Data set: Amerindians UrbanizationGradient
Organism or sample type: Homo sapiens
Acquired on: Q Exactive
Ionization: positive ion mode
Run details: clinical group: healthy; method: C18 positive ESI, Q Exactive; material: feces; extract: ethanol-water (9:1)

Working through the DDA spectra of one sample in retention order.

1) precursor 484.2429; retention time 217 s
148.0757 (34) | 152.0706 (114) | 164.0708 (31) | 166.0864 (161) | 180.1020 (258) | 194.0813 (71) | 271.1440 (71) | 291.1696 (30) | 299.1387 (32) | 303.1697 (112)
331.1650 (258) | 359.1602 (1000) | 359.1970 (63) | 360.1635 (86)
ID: Ion C26H34N3O6+, likely [M+H]+ of C26H33N3O6; structure open. Likely class: Tetrapyrroles and derivatives. Estimated probability 0.93.
Peak assignments: 152.0706 C8H10NO2+; 166.0864 C9H12NO2+; 180.1020 C10H14NO2+; 194.0813 C10H12NO3+; 271.1440 C16H19N2O2+; 303.1697 C17H23N2O3+; 331.1650 C18H23N2O4+; 359.1602 C19H23N2O5+; 359.1970 C20H27N2O4+

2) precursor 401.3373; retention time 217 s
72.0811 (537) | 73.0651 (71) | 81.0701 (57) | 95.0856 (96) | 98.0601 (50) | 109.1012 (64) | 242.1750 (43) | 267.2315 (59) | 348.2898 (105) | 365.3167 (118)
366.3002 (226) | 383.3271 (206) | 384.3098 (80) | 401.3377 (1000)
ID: Ion C22H45N2O4+, likely [M+H]+ of C22H44N2O4; structure open. Estimated probability 0.97.
Peak assignments: 72.0811 C4H10N+; 73.0651 C4H9O+; 81.0701 C6H9+; 95.0856 C7H11+; 98.0601 C5H8NO+; 109.1012 C8H13+; 242.1750 C13H24NO3+; 267.2315 C17H31O2+; 348.2898 C22H38NO2+ (2 H2O + NH3 lost); 365.3167 C22H41N2O2+ (2 H2O lost); 366.3002 C22H40NO3+ (H2O + NH3 lost); 383.3271 C22H43N2O3+ (H2O lost); 384.3098 C22H42NO4+ (NH3 lost); 401.3377 C22H45N2O4+ precursor

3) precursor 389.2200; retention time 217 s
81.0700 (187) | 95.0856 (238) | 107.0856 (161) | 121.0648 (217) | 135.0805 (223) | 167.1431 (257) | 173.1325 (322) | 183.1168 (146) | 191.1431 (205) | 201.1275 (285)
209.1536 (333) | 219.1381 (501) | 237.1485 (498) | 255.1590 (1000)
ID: Ion C19H33O8+, likely [M+H]+ of C19H32O8; structure open. Estimated probability 0.97.
Peak assignments: 81.0700 C6H9+; 95.0856 C7H11+; 107.0856 C8H11+; 121.0648 C8H9O+; 135.0805 C9H11O+; 167.1431 C11H19O+; 173.1325 C13H17+; 183.1168 C14H15+; 191.1431 C13H19O+; 201.1275 C14H17O+; 209.1536 C13H21O2+; 237.1485 C14H21O3+; 255.1590 C14H23O4+

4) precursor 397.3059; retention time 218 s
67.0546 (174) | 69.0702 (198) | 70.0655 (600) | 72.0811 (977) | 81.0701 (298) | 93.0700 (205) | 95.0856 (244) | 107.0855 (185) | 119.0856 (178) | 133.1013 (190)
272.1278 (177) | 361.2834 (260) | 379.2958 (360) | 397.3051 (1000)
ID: Ion C22H41N2O4+, likely [M+H]+ of C22H40N2O4; structure open. Estimated probability 0.71.
Peak assignments: 67.0546 C5H7+; 69.0702 C5H9+; 70.0655 C4H8N+; 72.0811 C4H10N+; 81.0701 C6H9+; 93.0700 C7H9+; 95.0856 C7H11+; 107.0855 C8H11+; 119.0856 C9H11+; 361.2834 C22H37N2O2+ (2 H2O lost); 379.2958 C22H39N2O3+ (H2O lost); 397.3051 C22H41N2O4+ precursor

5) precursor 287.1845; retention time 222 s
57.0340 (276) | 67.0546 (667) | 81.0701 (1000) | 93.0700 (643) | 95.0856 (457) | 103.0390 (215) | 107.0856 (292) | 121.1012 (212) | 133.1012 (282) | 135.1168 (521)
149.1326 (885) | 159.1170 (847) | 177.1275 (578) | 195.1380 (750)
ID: Composition C15H27O5+; not identified further. Estimated probability 0.97.
Peak assignments: 57.0340 C3H5O+; 67.0546 C5H7+; 81.0701 C6H9+; 93.0700 C7H9+; 95.0856 C7H11+; 103.0390 C4H7O3+; 107.0856 C8H11+; 135.1168 C10H15+; 149.1326 C11H17+; 159.1170 C12H15+; 177.1275 C12H17O+; 195.1380 C12H19O2+ (C3H8O3 lost)

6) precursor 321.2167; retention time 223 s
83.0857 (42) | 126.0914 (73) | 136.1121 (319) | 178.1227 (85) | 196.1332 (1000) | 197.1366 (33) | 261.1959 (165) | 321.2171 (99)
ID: Ion formula probably C18H29N2O3+. Estimated probability 0.81.
Peak assignments: 83.0857 C6H11+; 126.0914 C7H12NO+; 136.1121 C9H14N+; 178.1227 C11H16NO+; 196.1332 C11H18NO2+; 261.1959 C16H25N2O+ (C2H4O2 lost); 321.2171 C18H29N2O3+ precursor

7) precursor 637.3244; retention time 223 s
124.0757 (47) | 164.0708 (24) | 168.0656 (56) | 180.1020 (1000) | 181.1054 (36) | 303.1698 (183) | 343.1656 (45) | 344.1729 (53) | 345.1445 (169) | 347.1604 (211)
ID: Not annotated.

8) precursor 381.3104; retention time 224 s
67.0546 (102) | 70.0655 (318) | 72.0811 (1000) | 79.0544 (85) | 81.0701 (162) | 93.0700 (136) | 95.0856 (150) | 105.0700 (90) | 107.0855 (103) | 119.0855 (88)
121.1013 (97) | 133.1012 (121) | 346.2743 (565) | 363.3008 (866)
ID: Ion C22H41N2O3+, likely [M+H]+ of C22H40N2O3; structure open. Estimated probability 0.88.
Chance of each structure for C22H40N2O3 [M+H]+: CCCCCC(O)C=CC1CCC(=O)C1CCCCC(=O)NCCCCN (in silico) 0.10; something else 0.90
Peak assignments: 67.0546 C5H7+; 70.0655 C4H8N+; 72.0811 C4H10N+; 79.0544 C6H7+; 81.0701 C6H9+; 93.0700 C7H9+; 95.0856 C7H11+; 105.0700 C8H9+; 107.0855 C8H11+; 119.0855 C9H11+; 346.2743 C22H36NO2+ (H2O + NH3 lost); 363.3008 C22H39N2O2+ (H2O lost)

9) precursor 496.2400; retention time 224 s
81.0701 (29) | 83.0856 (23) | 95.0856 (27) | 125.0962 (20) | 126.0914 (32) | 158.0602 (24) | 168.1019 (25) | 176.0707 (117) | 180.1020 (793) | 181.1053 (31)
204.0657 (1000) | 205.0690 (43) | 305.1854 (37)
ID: No confident match or formula.

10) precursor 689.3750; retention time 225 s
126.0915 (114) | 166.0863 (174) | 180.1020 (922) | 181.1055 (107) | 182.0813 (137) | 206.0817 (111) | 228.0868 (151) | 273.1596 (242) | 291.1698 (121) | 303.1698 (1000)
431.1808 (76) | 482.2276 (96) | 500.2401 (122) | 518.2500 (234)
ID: No confident match or formula.

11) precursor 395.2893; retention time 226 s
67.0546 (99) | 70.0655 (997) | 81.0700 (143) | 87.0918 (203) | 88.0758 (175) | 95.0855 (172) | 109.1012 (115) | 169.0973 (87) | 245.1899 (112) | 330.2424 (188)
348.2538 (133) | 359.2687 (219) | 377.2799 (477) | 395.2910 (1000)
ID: Composition C22H39N2O4+; not identified further. Estimated probability 0.99.
Peak assignments: 67.0546 C5H7+; 70.0655 C4H8N+; 81.0700 C6H9+; 87.0918 C4H11N2+; 88.0758 C4H10NO+; 95.0855 C7H11+; 109.1012 C8H13+; 169.0973 C8H13N2O2+; 245.1899 C17H25O+; 330.2424 C21H32NO2+ (CH7NO2 lost); 348.2538 C21H34NO3+ (CH5NO lost); 359.2687 C22H35N2O2+ (2 H2O lost); 377.2799 C22H37N2O3+ (H2O lost); 395.2910 C22H39N2O4+ precursor

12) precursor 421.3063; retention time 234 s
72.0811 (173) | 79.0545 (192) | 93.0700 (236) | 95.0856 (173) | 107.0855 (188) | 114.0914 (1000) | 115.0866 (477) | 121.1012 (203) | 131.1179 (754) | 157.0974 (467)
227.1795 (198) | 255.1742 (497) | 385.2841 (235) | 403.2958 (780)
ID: Precursor ion composition C24H41N2O4+; no structure assigned.
Peak assignments: 72.0811 C4H10N+; 79.0545 C6H7+; 93.0700 C7H9+; 95.0856 C7H11+; 107.0855 C8H11+; 114.0914 C6H12NO+; 115.0866 C5H11N2O+; 131.1179 C6H15N2O+; 157.0974 C7H13N2O2+; 227.1795 C17H23+; 385.2841 C24H37N2O2+ (2 H2O lost); 403.2958 C24H39N2O3+ (H2O lost)

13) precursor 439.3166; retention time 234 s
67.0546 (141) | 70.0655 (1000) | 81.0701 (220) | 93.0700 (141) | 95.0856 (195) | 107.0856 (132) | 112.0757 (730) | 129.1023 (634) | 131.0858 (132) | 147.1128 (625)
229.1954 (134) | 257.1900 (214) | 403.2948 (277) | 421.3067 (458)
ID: Ion formula probably C24H43N2O5+. Estimated probability 0.50.
Peak assignments: 67.0546 C5H7+; 70.0655 C4H8N+; 81.0701 C6H9+; 93.0700 C7H9+; 95.0856 C7H11+; 107.0856 C8H11+; 112.0757 C6H10NO+; 129.1023 C6H13N2O+; 131.0858 C10H11+; 147.1128 C6H15N2O2+; 229.1954 C17H25+; 403.2948 C24H39N2O3+ (2 H2O lost); 421.3067 C24H41N2O4+ (H2O lost)

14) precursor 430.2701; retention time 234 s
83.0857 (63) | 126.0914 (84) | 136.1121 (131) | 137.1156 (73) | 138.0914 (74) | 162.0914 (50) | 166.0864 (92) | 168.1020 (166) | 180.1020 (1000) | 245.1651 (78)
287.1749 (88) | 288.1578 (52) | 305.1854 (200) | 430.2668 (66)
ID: Composition C24H36N3O4+; not identified further. Estimated probability 0.96.
Peak assignments: 83.0857 C6H11+; 126.0914 C7H12NO+; 136.1121 C9H14N+; 138.0914 C8H12NO+; 162.0914 C10H12NO+; 166.0864 C9H12NO2+; 168.1020 C9H14NO2+; 180.1020 C10H14NO2+; 245.1651 C15H21N2O+; 287.1749 C17H23N2O2+; 288.1578 C17H22NO3+; 305.1854 C17H25N2O3+; 430.2668 C24H36N3O4+ precursor

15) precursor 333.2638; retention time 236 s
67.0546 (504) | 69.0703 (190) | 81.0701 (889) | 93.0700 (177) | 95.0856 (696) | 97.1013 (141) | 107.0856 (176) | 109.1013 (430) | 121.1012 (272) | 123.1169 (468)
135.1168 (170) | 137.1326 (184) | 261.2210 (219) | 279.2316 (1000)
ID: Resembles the [M+H]+ spectrum of 13,14-dihydro Prostaglandin F1-alpha (CCCCCC(O)CCC1C(O)CC(O)C1CCCCCCC(=O)O, m/z 359.2792); the precursor differs by -C2H2. Likely C18H36O5, observed as [M+H]+. Suggests C2H2 fewer. The scaffold is a hypothesis.
Peak assignments: 67.0546 C5H7+; 69.0703 C5H9+; 81.0701 C6H9+; 93.0700 C7H9+; 95.0856 C7H11+; 97.1013 C7H13+; 107.0856 C8H11+; 109.1013 C8H13+; 123.1169 C9H15+; 135.1168 C10H15+; 137.1326 C10H17+; 261.2210 C18H29O+ (H8O4 lost); 279.2316 C18H31O2+ (3 H2O lost)

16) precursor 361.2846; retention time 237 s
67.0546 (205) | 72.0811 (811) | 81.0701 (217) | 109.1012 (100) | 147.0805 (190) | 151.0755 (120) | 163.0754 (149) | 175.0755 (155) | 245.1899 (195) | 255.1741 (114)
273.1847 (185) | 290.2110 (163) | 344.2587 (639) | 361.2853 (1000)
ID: Composition C22H37N2O2+; not identified further. Estimated probability 0.99.
Peak assignments: 67.0546 C5H7+; 72.0811 C4H10N+; 81.0701 C6H9+; 109.1012 C8H13+; 147.0805 C10H11O+; 151.0755 C9H11O2+; 163.0754 C10H11O2+; 175.0755 C11H11O2+; 245.1899 C17H25O+; 273.1847 C18H25O2+ (C4H12N2 lost); 290.2110 C18H28NO2+ (C4H9N lost); 344.2587 C22H34NO2+ (NH3 lost); 361.2853 C22H37N2O2+ precursor

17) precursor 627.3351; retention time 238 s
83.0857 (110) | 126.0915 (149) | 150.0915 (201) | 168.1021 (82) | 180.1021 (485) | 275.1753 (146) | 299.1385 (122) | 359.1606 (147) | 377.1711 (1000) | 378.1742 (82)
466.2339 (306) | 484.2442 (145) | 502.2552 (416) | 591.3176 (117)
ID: Ion C33H47N4O8+, likely [M+H]+ of C33H46N4O8; structure open. Likely class: Tetrapyrroles and derivatives. Estimated probability 0.95.
Peak assignments: 83.0857 C6H11+; 126.0915 C7H12NO+; 150.0915 C9H12NO+; 168.1021 C9H14NO2+; 180.1021 C10H14NO2+; 275.1753 C16H23N2O2+; 299.1385 C17H19N2O3+; 359.1606 C19H23N2O5+; 377.1711 C19H25N2O6+; 466.2339 C26H32N3O5+; 484.2442 C26H34N3O6+; 502.2552 C26H36N3O7+; 591.3176 C33H43N4O6+ (2 H2O lost)

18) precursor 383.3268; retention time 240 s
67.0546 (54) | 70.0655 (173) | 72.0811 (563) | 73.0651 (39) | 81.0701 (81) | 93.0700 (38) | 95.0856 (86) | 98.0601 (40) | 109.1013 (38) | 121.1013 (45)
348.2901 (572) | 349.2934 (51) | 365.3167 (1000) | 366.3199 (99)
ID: Ion C22H43N2O3+, likely [M+H]+ of C22H42N2O3; structure open. Estimated probability 0.98.
Peak assignments: 67.0546 C5H7+; 70.0655 C4H8N+; 72.0811 C4H10N+; 81.0701 C6H9+; 95.0856 C7H11+; 98.0601 C5H8NO+; 348.2901 C22H38NO2+ (H2O + NH3 lost); 365.3167 C22H41N2O2+ (H2O lost)

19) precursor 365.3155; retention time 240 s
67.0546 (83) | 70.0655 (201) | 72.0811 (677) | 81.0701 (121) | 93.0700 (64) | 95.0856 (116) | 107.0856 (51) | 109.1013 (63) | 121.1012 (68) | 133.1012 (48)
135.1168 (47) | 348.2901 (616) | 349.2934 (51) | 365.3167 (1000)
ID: Composition C22H41N2O2+; not identified further. Estimated probability 0.99.
Peak assignments: 67.0546 C5H7+; 70.0655 C4H8N+; 72.0811 C4H10N+; 81.0701 C6H9+; 93.0700 C7H9+; 95.0856 C7H11+; 107.0856 C8H11+; 109.1013 C8H13+; 135.1168 C10H15+; 348.2901 C22H38NO2+ (NH3 lost); 365.3167 C22H41N2O2+ precursor

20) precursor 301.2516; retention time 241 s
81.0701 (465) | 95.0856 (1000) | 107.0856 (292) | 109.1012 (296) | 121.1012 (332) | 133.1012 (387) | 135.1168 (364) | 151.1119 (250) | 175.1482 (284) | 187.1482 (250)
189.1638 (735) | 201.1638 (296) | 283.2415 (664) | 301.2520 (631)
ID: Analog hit: 2-Androstenone | CC12CCC3C(CCC4CC=CCC43C)C1CCC2=O | [M+H]+ | delta +28.0313 | +C2H4. So [M+H]+ of C21H32O. The formula is firmer than the structure.
Peak assignments: 81.0701 C6H9+; 95.0856 C7H11+; 107.0856 C8H11+; 109.1012 C8H13+; 135.1168 C10H15+; 175.1482 C13H19+; 187.1482 C14H19+; 189.1638 C14H21+; 201.1638 C15H21+; 283.2415 C21H31+ (H2O lost); 301.2520 C21H33O+ precursor

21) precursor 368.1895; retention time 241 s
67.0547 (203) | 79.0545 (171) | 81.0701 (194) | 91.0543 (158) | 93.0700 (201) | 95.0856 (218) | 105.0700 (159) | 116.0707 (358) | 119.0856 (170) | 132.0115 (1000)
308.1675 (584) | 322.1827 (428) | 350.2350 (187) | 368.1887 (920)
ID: Ion C19H30NO4S+, likely [M+H]+ of C19H29NO4S; structure open. Estimated probability 0.90.
Peak assignments: 67.0547 C5H7+; 79.0545 C6H7+; 81.0701 C6H9+; 91.0543 C7H7+; 93.0700 C7H9+; 95.0856 C7H11+; 105.0700 C8H9+; 116.0707 C5H10NO2+; 119.0856 C9H11+; 132.0115 C4H6NO2S+; 308.1675 C17H26NO2S+ (C2H4O2 lost); 322.1827 C18H28NO2S+ (CH2O2 lost); 368.1887 C19H30NO4S+ precursor

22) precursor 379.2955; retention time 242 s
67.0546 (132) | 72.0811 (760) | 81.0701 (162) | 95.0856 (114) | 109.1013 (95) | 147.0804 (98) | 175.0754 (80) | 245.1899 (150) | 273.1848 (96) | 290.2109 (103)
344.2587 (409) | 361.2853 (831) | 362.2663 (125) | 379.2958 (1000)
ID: Ion formula probably C22H39N2O3+. Estimated probability 0.78.
Peak assignments: 67.0546 C5H7+; 72.0811 C4H10N+; 81.0701 C6H9+; 95.0856 C7H11+; 109.1013 C8H13+; 147.0804 C10H11O+; 175.0754 C11H11O2+; 245.1899 C17H25O+; 290.2109 C18H28NO2+ (C4H11NO lost); 344.2587 C22H34NO2+ (H2O + NH3 lost); 361.2853 C22H37N2O2+ (H2O lost); 379.2958 C22H39N2O3+ precursor

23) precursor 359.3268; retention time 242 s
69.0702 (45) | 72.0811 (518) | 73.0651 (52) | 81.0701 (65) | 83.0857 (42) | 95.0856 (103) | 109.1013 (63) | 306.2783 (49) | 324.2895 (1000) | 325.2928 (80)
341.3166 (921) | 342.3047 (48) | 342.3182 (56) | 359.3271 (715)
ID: Ion C20H43N2O3+, likely [M+H]+ of C20H42N2O3; structure open. Estimated probability 1.00.
Chance of each structure for C20H42N2O3 [M+H]+: NCCCCNC(=O)CCCCCCCCC(O)CCCCCCO (in silico) 0.09; NCCCCNC(=O)CCCCCCCC(O)CCCCCCCO (in silico) 0.07; something else 0.84
Peak assignments: 69.0702 C5H9+; 72.0811 C4H10N+; 73.0651 C4H9O+; 81.0701 C6H9+; 83.0857 C6H11+; 95.0856 C7H11+; 109.1013 C8H13+; 306.2783 C20H36NO+ (2 H2O + NH3 lost); 324.2895 C20H38NO2+ (H2O + NH3 lost); 341.3166 C20H41N2O2+ (H2O lost); 359.3271 C20H43N2O3+ precursor

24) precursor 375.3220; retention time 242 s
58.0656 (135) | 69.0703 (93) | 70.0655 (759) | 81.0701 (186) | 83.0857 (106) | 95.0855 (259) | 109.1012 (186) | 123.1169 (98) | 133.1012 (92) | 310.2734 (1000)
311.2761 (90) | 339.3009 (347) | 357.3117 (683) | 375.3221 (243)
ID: Ion formula probably C20H43N2O4+. Estimated probability 0.74.
Peak assignments: 58.0656 C3H8N+; 69.0703 C5H9+; 70.0655 C4H8N+; 81.0701 C6H9+; 83.0857 C6H11+; 95.0855 C7H11+; 109.1012 C8H13+; 123.1169 C9H15+; 310.2734 C19H36NO2+ (CH7NO2 lost); 339.3009 C20H39N2O2+ (2 H2O lost); 357.3117 C20H41N2O3+ (H2O lost); 375.3221 C20H43N2O4+ precursor

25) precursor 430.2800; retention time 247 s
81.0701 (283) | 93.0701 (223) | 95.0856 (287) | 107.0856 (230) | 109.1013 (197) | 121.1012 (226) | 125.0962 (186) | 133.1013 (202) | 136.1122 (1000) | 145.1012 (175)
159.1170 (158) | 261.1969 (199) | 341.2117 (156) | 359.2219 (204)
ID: Composition C22H40NO7+; not identified further. Estimated probability 0.93.
Peak assignments: 81.0701 C6H9+; 93.0701 C7H9+; 95.0856 C7H11+; 107.0856 C8H11+; 109.1013 C8H13+; 125.0962 C8H13O+; 145.1012 C11H13+; 159.1170 C12H15+; 341.2117 C22H29O3+ (H11NO4 lost); 359.2219 C22H31O4+ (H9NO3 lost)

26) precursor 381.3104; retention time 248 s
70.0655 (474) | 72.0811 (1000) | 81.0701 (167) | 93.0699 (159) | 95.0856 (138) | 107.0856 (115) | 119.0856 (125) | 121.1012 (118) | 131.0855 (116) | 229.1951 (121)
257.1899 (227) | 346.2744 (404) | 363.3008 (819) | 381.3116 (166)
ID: Ion C22H41N2O3+, likely [M+H]+ of C22H40N2O3; structure open. Estimated probability 0.89.
Chance of each structure for C22H40N2O3 [M+H]+: CCCCCC(O)C=CC1CCC(=O)C1CCCCC(=O)NCCCCN (in silico) 0.10; something else 0.90
Peak assignments: 70.0655 C4H8N+; 72.0811 C4H10N+; 81.0701 C6H9+; 93.0699 C7H9+; 95.0856 C7H11+; 107.0856 C8H11+; 119.0856 C9H11+; 131.0855 C10H11+; 346.2744 C22H36NO2+ (H2O + NH3 lost); 363.3008 C22H39N2O2+ (H2O lost); 381.3116 C22H41N2O3+ precursor

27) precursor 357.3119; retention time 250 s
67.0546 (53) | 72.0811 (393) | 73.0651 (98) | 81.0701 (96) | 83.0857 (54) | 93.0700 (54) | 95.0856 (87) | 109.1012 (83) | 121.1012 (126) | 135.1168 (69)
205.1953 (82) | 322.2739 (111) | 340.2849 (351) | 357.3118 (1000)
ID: Ion C20H41N2O3+, likely [M+H]+ of C20H40N2O3; structure open. Estimated probability 0.96.
Peak assignments: 67.0546 C5H7+; 72.0811 C4H10N+; 73.0651 C4H9O+; 81.0701 C6H9+; 83.0857 C6H11+; 93.0700 C7H9+; 95.0856 C7H11+; 109.1012 C8H13+; 135.1168 C10H15+; 322.2739 C20H36NO2+ (H2O + NH3 lost); 340.2849 C20H38NO3+ (NH3 lost); 357.3118 C20H41N2O3+ precursor

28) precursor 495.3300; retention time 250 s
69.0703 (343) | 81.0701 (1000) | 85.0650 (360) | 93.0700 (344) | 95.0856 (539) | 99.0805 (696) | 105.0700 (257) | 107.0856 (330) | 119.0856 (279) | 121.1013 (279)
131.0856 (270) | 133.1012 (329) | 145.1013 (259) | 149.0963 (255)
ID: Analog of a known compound (CC(CC(O)C(C)(O)C1CCC2(O)C3=CC(=O)C4CC(O)C(O)CC4(C)C3CCC12C)C(C)(O)CO); mass difference -15.9949, -O. That gives C28H46O7 ([M+H]+). The scaffold is a hypothesis.
Peak assignments: 69.0703 C5H9+; 81.0701 C6H9+; 85.0650 C5H9O+; 93.0700 C7H9+; 95.0856 C7H11+; 99.0805 C6H11O+; 105.0700 C8H9+; 107.0856 C8H11+; 119.0856 C9H11+; 131.0856 C10H11+; 145.1013 C11H13+; 149.0963 C10H13O+

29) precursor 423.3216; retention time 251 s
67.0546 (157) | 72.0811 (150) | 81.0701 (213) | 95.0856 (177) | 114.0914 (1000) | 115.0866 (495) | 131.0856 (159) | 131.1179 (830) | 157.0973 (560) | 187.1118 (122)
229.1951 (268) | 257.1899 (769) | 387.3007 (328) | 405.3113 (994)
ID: Ion C24H43N2O4+, likely [M+H]+ of C24H42N2O4; structure open. Estimated probability 0.88.
Peak assignments: 67.0546 C5H7+; 72.0811 C4H10N+; 81.0701 C6H9+; 95.0856 C7H11+; 114.0914 C6H12NO+; 115.0866 C5H11N2O+; 131.0856 C10H11+; 131.1179 C6H15N2O+; 157.0973 C7H13N2O2+; 187.1118 C13H15O+; 229.1951 C17H25+; 387.3007 C24H39N2O2+ (2 H2O lost); 405.3113 C24H41N2O3+ (H2O lost)

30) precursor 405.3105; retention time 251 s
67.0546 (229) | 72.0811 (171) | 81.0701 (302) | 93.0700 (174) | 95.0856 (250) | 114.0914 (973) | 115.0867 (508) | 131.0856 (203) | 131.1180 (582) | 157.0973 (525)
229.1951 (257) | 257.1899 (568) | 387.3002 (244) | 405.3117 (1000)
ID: Ion formula probably C24H41N2O3+. Estimated probability 0.89. May be an in-source fragment of 29.
Peak assignments: 67.0546 C5H7+; 72.0811 C4H10N+; 81.0701 C6H9+; 93.0700 C7H9+; 95.0856 C7H11+; 114.0914 C6H12NO+; 115.0867 C5H11N2O+; 131.0856 C10H11+; 131.1180 C6H15N2O+; 157.0973 C7H13N2O2+; 229.1951 C17H25+; 257.1899 C18H25O+; 387.3002 C24H39N2O2+ (H2O lost); 405.3117 C24H41N2O3+ precursor

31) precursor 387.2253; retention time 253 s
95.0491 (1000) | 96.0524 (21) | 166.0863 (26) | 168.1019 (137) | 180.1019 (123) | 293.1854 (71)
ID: Ion C22H31N2O4+, likely [M+H]+ of C22H30N2O4; structure open. Estimated probability 0.90.
Peak assignments: 95.0491 C6H7O+; 168.1019 C9H14NO2+; 180.1019 C10H14NO2+; 293.1854 C16H25N2O3+ (C6H6O lost)

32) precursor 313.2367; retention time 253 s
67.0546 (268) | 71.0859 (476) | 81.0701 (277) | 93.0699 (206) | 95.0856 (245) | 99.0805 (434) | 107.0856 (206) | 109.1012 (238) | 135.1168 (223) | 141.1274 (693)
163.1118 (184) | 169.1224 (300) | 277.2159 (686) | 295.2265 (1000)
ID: Level 3: related to FA 18:2;O, with +O (+15.9949 Da). Formula C18H32O4, [M+H]+. Probably an extra oxygen (hydroxylated or oxidized form); the site is not known. The formula is firmer than the structure.
Peak assignments: 67.0546 C5H7+; 71.0859 C5H11+; 81.0701 C6H9+; 93.0699 C7H9+; 95.0856 C7H11+; 99.0805 C6H11O+; 107.0856 C8H11+; 109.1012 C8H13+; 135.1168 C10H15+; 163.1118 C11H15O+; 169.1224 C10H17O2+; 277.2159 C18H29O2+ (2 H2O lost); 295.2265 C18H31O3+ (H2O lost)

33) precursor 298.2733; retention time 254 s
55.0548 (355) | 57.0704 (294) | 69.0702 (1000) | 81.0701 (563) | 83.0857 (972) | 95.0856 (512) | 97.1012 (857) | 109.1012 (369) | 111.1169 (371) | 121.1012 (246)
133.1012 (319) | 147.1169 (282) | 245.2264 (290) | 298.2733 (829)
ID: Composition C18H36NO2+; not identified further. Estimated probability 1.00.
Peak assignments: 55.0548 C4H7+; 57.0704 C4H9+; 69.0702 C5H9+; 81.0701 C6H9+; 83.0857 C6H11+; 95.0856 C7H11+; 97.1012 C7H13+; 109.1012 C8H13+; 111.1169 C8H15+; 147.1169 C11H15+; 245.2264 C18H29+ (2 H2O + NH3 lost); 298.2733 C18H36NO2+ precursor
